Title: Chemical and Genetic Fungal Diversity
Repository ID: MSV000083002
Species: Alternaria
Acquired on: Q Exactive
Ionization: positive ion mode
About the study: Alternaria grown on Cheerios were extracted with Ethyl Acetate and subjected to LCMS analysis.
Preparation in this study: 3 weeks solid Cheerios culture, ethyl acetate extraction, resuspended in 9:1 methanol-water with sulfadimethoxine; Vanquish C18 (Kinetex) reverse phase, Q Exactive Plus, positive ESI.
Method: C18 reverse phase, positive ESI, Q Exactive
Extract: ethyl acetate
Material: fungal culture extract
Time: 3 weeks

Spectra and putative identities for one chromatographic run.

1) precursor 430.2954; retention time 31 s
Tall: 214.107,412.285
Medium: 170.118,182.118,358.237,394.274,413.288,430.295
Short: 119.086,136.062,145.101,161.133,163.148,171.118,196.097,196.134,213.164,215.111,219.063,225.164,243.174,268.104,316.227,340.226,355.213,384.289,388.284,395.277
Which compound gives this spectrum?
C26H39NO4, [M+H]+, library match (level 2). SMILES CCC(C)c1c(O)c(C(=O)C2C3C(C)CC(C)CC3C=CC2C2(C)OC2C)c(O)n1C.
Assigned peaks: 119.086: C9H11+ | 145.101: C11H13+ | 161.133: C12H17+ | 163.148: C12H19+ | 170.118: C9H16NO2+ | 171.118: C13H15+ | 182.118: C10H16NO2+ | 196.097: C10H14NO3+ | 196.134: C11H18NO2+ | 213.164: C16H21+ | 214.107: C10H16NO4+ | 225.164: C17H21+ | 243.174: C17H23O+ | 316.227: C20H30NO2+ | 340.226: C22H30NO2+ | 358.237: C22H32NO3+ | 384.289: C25H38NO2+ | 388.284: C24H38NO3+ | 394.274: C26H36NO2+ | 412.285: C26H38NO3+ | 430.295: C26H40NO4+ (precursor)

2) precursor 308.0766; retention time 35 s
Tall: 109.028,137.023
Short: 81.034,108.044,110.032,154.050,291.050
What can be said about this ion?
Ion formula C14H14NO7+; adduct and structure open. Confidence 0.99.
Assigned peaks: 81.034: C5H5O+ | 108.044: C6H6NO+ | 109.028: C6H5O2+ | 137.023: C7H5O3+ | 154.050: C7H8NO3+

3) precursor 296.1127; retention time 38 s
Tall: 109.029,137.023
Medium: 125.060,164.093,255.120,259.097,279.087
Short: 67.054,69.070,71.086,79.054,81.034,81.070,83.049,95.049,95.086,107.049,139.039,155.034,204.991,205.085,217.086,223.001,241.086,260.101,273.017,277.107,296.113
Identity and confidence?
C14H18NO6+; most likely C14H14O6 as [M+NH4]+. No structure assigned. Confidence 0.96.
Assigned peaks: 67.054: C5H7+ | 69.070: C5H9+ | 71.086: C5H11+ | 79.054: C6H7+ | 81.034: C5H5O+ | 81.070: C6H9+ | 83.049: C5H7O+ | 95.049: C6H7O+ | 95.086: C7H11+ | 107.049: C7H7O+ | 109.029: C6H5O2+ | 125.060: C7H9O2+ | 137.023: C7H5O3+ | 139.039: C7H7O3+ | 155.034: C7H7O4+ | 205.085: C12H13O3+ | 217.086: C13H13O3+ | 279.087: C14H15O6+ | 296.113: C14H18NO6+ (precursor)

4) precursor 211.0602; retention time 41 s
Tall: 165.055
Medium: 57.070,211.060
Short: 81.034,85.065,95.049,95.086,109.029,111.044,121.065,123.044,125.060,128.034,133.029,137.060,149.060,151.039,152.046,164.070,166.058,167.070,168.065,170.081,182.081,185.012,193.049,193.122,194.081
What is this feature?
C10H11O5+; most likely C10H10O5 as [M+H]+. No structure assigned. Confidence 0.86.
Assigned peaks: 121.065: C8H9O+ | 133.029: C8H5O2+ | 137.060: C8H9O2+ | 149.060: C9H9O2+ | 151.039: C8H7O3+ | 165.055: C9H9O3+ | 193.049: C10H9O4+ | 211.060: C10H11O5+ (precursor)

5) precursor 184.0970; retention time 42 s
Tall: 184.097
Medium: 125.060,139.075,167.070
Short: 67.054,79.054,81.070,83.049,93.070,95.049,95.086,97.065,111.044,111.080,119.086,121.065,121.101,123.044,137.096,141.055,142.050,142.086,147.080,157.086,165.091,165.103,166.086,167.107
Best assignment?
Ion formula C9H14NO3+; adduct and structure open. Confidence 1.00.
Assigned peaks: 67.054: C5H7+ | 79.054: C6H7+ | 81.070: C6H9+ | 83.049: C5H7O+ | 93.070: C7H9+ | 95.049: C6H7O+ | 95.086: C7H11+ | 97.065: C6H9O+ | 111.044: C6H7O2+ | 111.080: C7H11O+ | 121.065: C8H9O+ | 123.044: C7H7O2+ | 125.060: C7H9O2+ | 139.075: C8H11O2+ | 141.055: C7H9O3+ | 142.050: C6H8NO3+ | 142.086: C7H12NO2+ | 157.086: C8H13O3+ | 166.086: C9H12NO2+ | 167.070: C9H11O3+ | 184.097: C9H14NO3+ (precursor)

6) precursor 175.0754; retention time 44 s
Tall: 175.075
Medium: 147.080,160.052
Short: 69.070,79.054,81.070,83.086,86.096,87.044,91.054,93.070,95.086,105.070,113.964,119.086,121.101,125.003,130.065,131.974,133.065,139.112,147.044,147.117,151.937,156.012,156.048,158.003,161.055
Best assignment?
Ion formula C11H11O2+; adduct and structure open. Confidence 1.00.
Assigned peaks: 87.044: C4H7O2+ | 91.054: C7H7+ | 93.070: C7H9+ | 105.070: C8H9+ | 119.086: C9H11+ | 147.044: C9H7O2+ | 147.080: C10H11O+ | 160.052: C10H8O2+• | 175.075: C11H11O2+ (precursor)

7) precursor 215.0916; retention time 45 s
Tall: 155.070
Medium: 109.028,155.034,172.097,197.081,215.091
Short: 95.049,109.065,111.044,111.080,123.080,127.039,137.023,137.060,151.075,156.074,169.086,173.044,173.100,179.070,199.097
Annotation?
C10H15O5+; most likely C10H14O5 as [M+H]+. No structure assigned. Confidence 0.94.
Assigned peaks: 109.028: C6H5O2+ | 123.080: C8H11O+ | 137.023: C7H5O3+ | 137.060: C8H9O2+ | 151.075: C9H11O2+ | 155.034: C7H7O4+ | 155.070: C8H11O3+ | 173.044: C7H9O5+ | 179.070: C10H11O3+ | 197.081: C10H13O4+ | 215.091: C10H15O5+ (precursor)

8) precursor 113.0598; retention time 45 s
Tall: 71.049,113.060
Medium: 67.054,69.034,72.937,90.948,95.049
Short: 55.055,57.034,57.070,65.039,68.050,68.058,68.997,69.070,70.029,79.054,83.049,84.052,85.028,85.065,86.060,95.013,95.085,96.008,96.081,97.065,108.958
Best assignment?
Ion formula C6H9O2+; adduct and structure open. Confidence 1.00.
Assigned peaks: 55.055: C4H7+ | 57.034: C3H5O+ | 57.070: C4H9+ | 65.039: C5H5+ | 67.054: C5H7+ | 68.997: C3HO2+ | 69.034: C4H5O+ | 69.070: C5H9+ | 71.049: C4H7O+ | 83.049: C5H7O+ | 85.028: C4H5O2+ | 85.065: C5H9O+ | 95.049: C6H7O+ | 113.060: C6H9O2+ (precursor)

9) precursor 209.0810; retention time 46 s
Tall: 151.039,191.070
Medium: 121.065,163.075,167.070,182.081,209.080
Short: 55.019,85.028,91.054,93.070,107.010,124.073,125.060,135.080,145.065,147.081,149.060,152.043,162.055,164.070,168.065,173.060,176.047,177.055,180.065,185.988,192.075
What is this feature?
Ion formula C11H13O4+; adduct and structure open. Confidence 1.00.
Assigned peaks: 55.019: C3H3O+ | 85.028: C4H5O2+ | 91.054: C7H7+ | 121.065: C8H9O+ | 125.060: C7H9O2+ | 147.081: C10H11O+ | 149.060: C9H9O2+ | 151.039: C8H7O3+ | 163.075: C10H11O2+ | 167.070: C9H11O3+ | 173.060: C11H9O2+ | 176.047: C10H8O3+• | 177.055: C10H9O3+ | 191.070: C11H11O3+ | 209.080: C11H13O4+ (precursor)

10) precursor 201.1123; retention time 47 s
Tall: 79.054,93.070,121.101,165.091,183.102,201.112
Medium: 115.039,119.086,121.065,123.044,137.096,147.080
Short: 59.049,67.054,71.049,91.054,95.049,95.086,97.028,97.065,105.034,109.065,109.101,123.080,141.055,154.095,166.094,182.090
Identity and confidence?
Ion formula C10H17O4+; adduct and structure open. Confidence 1.00.
Assigned peaks: 59.049: C3H7O+ | 67.054: C5H7+ | 71.049: C4H7O+ | 79.054: C6H7+ | 91.054: C7H7+ | 93.070: C7H9+ | 95.049: C6H7O+ | 95.086: C7H11+ | 97.028: C5H5O2+ | 97.065: C6H9O+ | 105.034: C7H5O+ | 109.065: C7H9O+ | 109.101: C8H13+ | 115.039: C5H7O3+ | 119.086: C9H11+ | 121.065: C8H9O+ | 121.101: C9H13+ | 123.044: C7H7O2+ | 123.080: C8H11O+ | 137.096: C9H13O+ | 141.055: C7H9O3+ | 147.080: C10H11O+ | 165.091: C10H13O2+ | 183.102: C10H15O3+ | 201.112: C10H17O4+ (precursor)

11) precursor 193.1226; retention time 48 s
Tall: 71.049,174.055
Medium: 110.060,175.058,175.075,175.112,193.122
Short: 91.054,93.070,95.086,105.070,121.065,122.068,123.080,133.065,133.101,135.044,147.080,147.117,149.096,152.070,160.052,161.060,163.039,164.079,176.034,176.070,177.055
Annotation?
Ion formula C12H17O2+; adduct and structure open. May be an in-source fragment. Confidence 1.00.
Assigned peaks: 71.049: C4H7O+ | 91.054: C7H7+ | 93.070: C7H9+ | 95.086: C7H11+ | 105.070: C8H9+ | 121.065: C8H9O+ | 123.080: C8H11O+ | 133.065: C9H9O+ | 133.101: C10H13+ | 135.044: C8H7O2+ | 147.080: C10H11O+ | 147.117: C11H15+ | 149.096: C10H13O+ | 175.112: C12H15O+ | 193.122: C12H17O2+ (precursor)

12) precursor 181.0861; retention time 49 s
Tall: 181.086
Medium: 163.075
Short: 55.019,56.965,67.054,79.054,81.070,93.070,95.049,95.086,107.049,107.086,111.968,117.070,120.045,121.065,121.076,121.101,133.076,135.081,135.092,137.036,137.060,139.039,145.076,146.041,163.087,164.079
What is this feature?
Ion formula C10H13O3+; adduct and structure open. Confidence 1.00.
Assigned peaks: 55.019: C3H3O+ | 67.054: C5H7+ | 79.054: C6H7+ | 81.070: C6H9+ | 93.070: C7H9+ | 95.049: C6H7O+ | 95.086: C7H11+ | 107.049: C7H7O+ | 107.086: C8H11+ | 117.070: C9H9+ | 121.065: C8H9O+ | 135.081: C9H11O+ | 137.060: C8H9O2+ | 139.039: C7H7O3+ | 163.075: C10H11O2+ | 181.086: C10H13O3+ (precursor)

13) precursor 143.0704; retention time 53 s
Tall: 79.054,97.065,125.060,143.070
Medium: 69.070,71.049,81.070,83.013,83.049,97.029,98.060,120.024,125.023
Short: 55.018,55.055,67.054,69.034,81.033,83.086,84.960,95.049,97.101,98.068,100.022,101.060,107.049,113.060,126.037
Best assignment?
Ion formula C7H11O3+; adduct and structure open. Confidence 1.00.
Assigned peaks: 55.018: C3H3O+ | 55.055: C4H7+ | 67.054: C5H7+ | 69.034: C4H5O+ | 69.070: C5H9+ | 71.049: C4H7O+ | 79.054: C6H7+ | 81.033: C5H5O+ | 81.070: C6H9+ | 83.013: C4H3O2+ | 83.049: C5H7O+ | 95.049: C6H7O+ | 97.029: C5H5O2+ | 97.065: C6H9O+ | 101.060: C5H9O2+ | 107.049: C7H7O+ | 113.060: C6H9O2+ | 125.060: C7H9O2+ | 143.070: C7H11O3+ (precursor)

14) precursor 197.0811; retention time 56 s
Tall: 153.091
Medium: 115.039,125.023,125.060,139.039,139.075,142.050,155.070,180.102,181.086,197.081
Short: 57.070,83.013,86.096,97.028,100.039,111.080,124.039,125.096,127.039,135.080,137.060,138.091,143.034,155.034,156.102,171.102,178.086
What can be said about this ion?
Ion formula C10H13O4+; adduct and structure open. Confidence 0.99.
Assigned peaks: 57.070: C4H9+ | 83.013: C4H3O2+ | 97.028: C5H5O2+ | 111.080: C7H11O+ | 115.039: C5H7O3+ | 125.023: C6H5O3+ | 125.060: C7H9O2+ | 125.096: C8H13O+ | 127.039: C6H7O3+ | 135.080: C9H11O+ | 137.060: C8H9O2+ | 139.039: C7H7O3+ | 139.075: C8H11O2+ | 143.034: C6H7O4+ | 153.091: C9H13O2+ | 155.034: C7H7O4+ | 155.070: C8H11O3+ | 197.081: C10H13O4+ (precursor)

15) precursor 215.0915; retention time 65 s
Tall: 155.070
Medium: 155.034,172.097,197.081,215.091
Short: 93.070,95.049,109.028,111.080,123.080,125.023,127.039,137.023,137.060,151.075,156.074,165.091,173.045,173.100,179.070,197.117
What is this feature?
C10H15O5+; most likely C10H14O5 as [M+H]+. No structure assigned. Confidence 0.93.
Assigned peaks: 95.049: C6H7O+ | 109.028: C6H5O2+ | 137.023: C7H5O3+ | 137.060: C8H9O2+ | 151.075: C9H11O2+ | 155.034: C7H7O4+ | 155.070: C8H11O3+ | 173.045: C7H9O5+ | 179.070: C10H11O3+ | 197.081: C10H13O4+ | 215.091: C10H15O5+ (precursor)

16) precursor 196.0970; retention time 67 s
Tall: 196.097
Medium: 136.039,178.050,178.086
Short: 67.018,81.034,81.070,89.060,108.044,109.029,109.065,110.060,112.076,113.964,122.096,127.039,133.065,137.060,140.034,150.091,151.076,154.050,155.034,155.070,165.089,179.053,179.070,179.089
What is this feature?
Ion formula C10H14NO3+; adduct and structure open. Confidence 0.99.
Assigned peaks: 67.018: C4H3O+ | 81.034: C5H5O+ | 81.070: C6H9+ | 89.060: C4H9O2+ | 108.044: C6H6NO+ | 109.029: C6H5O2+ | 109.065: C7H9O+ | 110.060: C6H8NO+ | 112.076: C6H10NO+ | 122.096: C8H12N+ | 127.039: C6H7O3+ | 133.065: C9H9O+ | 136.039: C7H6NO2+ | 137.060: C8H9O2+ | 140.034: C6H6NO3+ | 150.091: C9H12NO+ | 151.076: C9H11O2+ | 154.050: C7H8NO3+ | 155.070: C8H11O3+ | 178.086: C10H12NO2+ | 179.070: C10H11O3+ | 196.097: C10H14NO3+ (precursor)

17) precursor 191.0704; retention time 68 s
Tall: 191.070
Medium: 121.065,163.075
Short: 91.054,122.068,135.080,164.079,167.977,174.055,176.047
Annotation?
Ion formula C11H11O3+; adduct and structure open. Confidence 1.00.
Assigned peaks: 121.065: C8H9O+ | 135.080: C9H11O+ | 163.075: C10H11O2+ | 191.070: C11H11O3+ (precursor)

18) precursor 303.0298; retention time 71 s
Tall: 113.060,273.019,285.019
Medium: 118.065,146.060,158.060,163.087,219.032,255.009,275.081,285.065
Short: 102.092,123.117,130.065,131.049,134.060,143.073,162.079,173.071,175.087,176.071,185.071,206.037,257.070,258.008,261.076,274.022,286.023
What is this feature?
C12H13Cl2N2O3+; most likely C12H12Cl2N2O3 as [M+H]+. No structure assigned. Confidence 0.91.
Assigned peaks: 113.060: C6H9O2+ | 118.065: C8H8N+ | 130.065: C9H8N+ | 131.049: C9H7O+ | 134.060: C8H8NO+ | 146.060: C9H8NO+ | 158.060: C10H8NO+ | 163.087: C9H11N2O+ | 173.071: C10H9N2O+ | 175.087: C10H11N2O+ | 176.071: C10H10NO2+ | 185.071: C11H9N2O+ | 206.037: C11H9ClNO+ | 219.032: C11H8ClN2O+ | 255.009: C11H9Cl2N2O+ | 258.008: C11H10Cl2NO2+ | 273.019: C11H11Cl2N2O2+ | 285.019: C12H11Cl2N2O2+

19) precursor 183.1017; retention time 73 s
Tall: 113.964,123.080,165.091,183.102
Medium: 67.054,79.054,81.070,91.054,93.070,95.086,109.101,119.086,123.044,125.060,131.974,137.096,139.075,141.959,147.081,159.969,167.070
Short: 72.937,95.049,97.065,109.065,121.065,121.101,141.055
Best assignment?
Ion formula C10H15O3+; adduct and structure open. Confidence 0.99.
Assigned peaks: 67.054: C5H7+ | 79.054: C6H7+ | 81.070: C6H9+ | 91.054: C7H7+ | 93.070: C7H9+ | 95.049: C6H7O+ | 95.086: C7H11+ | 97.065: C6H9O+ | 109.065: C7H9O+ | 109.101: C8H13+ | 119.086: C9H11+ | 121.065: C8H9O+ | 121.101: C9H13+ | 123.044: C7H7O2+ | 123.080: C8H11O+ | 125.060: C7H9O2+ | 137.096: C9H13O+ | 139.075: C8H11O2+ | 141.055: C7H9O3+ | 147.081: C10H11O+ | 165.091: C10H13O2+ | 167.070: C9H11O3+ | 183.102: C10H15O3+ (precursor)

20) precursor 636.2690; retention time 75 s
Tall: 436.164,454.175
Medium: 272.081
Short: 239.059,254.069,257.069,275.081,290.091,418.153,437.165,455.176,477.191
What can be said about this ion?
Unassigned.
